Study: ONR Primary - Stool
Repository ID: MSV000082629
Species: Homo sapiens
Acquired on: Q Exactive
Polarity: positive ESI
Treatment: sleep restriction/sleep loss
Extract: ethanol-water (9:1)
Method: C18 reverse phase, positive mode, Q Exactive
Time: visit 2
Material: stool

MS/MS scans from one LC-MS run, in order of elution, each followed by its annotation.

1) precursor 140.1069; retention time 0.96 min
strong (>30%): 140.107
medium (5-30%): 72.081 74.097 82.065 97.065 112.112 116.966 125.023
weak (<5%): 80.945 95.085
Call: Composition C8H14NO+; not identified further.
Assigned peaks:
  72.081 C4H10N+ (C4H4O lost)
  74.097 C4H12N+ (C4H2O lost)
  82.065 C5H8N+ (C3H6O lost)
  95.085 C7H11+ (CH3NO lost)
  97.065 C6H9O+ (C2H5N lost)
  112.112 C7H14N+ (CO lost)
  140.107 C8H14NO+ precursor

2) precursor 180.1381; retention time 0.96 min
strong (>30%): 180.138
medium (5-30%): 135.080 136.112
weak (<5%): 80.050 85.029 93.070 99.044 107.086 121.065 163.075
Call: Composition C11H18NO+; not identified further.
Assigned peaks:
  80.050 C5H6N+
  93.070 C7H9+ (C4H9NO lost)
  107.086 C8H11+ (C3H7NO lost)
  121.065 C8H9O+ (C3H9N lost)
  135.080 C9H11O+ (C2H7N lost)
  136.112 C9H14N+ (C2H4O lost)
  180.138 C11H18NO+ precursor

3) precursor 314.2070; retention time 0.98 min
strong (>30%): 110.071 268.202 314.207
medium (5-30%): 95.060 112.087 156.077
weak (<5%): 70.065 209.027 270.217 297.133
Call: Composition C15H28N3O4+; not identified further.
Assigned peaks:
  95.060 C5H7N2+
  110.071 C5H8N3+
  112.087 C5H10N3+
  156.077 C6H10N3O2+
  268.202 C14H26N3O2+ (CH2O2 lost)
  270.217 C14H28N3O2+ (CO2 lost)
  314.207 C15H28N3O4+ precursor

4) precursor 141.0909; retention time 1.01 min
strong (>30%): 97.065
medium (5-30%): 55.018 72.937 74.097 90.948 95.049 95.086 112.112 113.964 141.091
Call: Composition C8H13O2+; not identified further.
Chance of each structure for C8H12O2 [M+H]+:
  ethenyl hex-2-enoate, C=COC(=O)C=CCCC: 23%
  6-ethenoxyhex-1-en-3-one, C=COCCCC(=O)C=C: 7%
  CCCC=CC(=O)CC=O (in silico): 5%
  5-oxooct-6-enal, CC=CC(=O)CCCC=O: 4%
  ethenyl 4-methylpent-2-enoate, C=COC(=O)C=CC(C)C: 4%
  not listed: 57%
Assigned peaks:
  55.018 C3H3O+ (C5H10O lost)
  95.049 C6H7O+ (C2H6O lost)
  95.086 C7H11+ (CH2O2 lost)
  97.065 C6H9O+ (C2H4O lost)
  141.091 C8H13O2+ precursor

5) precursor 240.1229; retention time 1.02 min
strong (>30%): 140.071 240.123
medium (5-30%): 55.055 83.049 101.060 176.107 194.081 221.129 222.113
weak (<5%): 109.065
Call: Tentative composition C12H18NO4+.
Assigned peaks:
  55.055 C4H7+
  83.049 C5H7O+
  101.060 C5H9O2+
  109.065 C7H9O+
  140.071 C7H10NO2+
  176.107 C11H14NO+ (CH2O2 + H2O lost)
  194.081 C10H12NO3+ (C2H6O lost)
  222.113 C12H16NO3+ (H2O lost)
  240.123 C12H18NO4+ precursor

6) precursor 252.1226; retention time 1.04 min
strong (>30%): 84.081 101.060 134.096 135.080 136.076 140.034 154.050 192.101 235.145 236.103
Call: Likely formula C13H17NO4 ([M+H]+, ion C13H18NO4+).
Chance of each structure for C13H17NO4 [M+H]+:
  Tyr-C4:0, CCCC(=O)NC(Cc1ccc(O)cc1)C(=O)O: 9%
  CCOC(=O)C(Cc1ccc(O)cc1)NC(C)=O: 8%
  not listed: 83%
Assigned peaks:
  84.081 C5H10N+
  101.060 C5H9O2+
  134.096 C9H12N+
  135.080 C9H11O+
  136.076 C8H10NO+
  140.034 C6H6NO3+
  154.050 C7H8NO3+ (C6H10O lost)
  192.101 C11H14NO2+ (C2H4O2 lost)

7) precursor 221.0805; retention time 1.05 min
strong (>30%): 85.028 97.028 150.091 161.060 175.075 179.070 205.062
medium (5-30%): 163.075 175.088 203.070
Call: Composition C12H13O4+; not identified further.
Assigned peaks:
  85.028 C4H5O2+
  97.028 C5H5O2+
  161.060 C10H9O2+ (C2H4O2 lost)
  163.075 C10H11O2+ (C2H2O2 lost)
  175.075 C11H11O2+ (CH2O2 lost)
  179.070 C10H11O3+ (C2H2O lost)
  203.070 C12H11O3+ (H2O lost)

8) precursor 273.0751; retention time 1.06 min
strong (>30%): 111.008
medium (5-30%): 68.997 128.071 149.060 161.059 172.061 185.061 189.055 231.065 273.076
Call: Composition C15H13O5+; not identified further.
Assigned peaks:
  68.997 C3HO2+
  111.008 C5H3O3+
  149.060 C9H9O2+
  161.059 C10H9O2+
  189.055 C11H9O3+ (C4H4O2 lost)
  231.065 C13H11O4+ (C2H2O lost)
  273.076 C15H13O5+ precursor
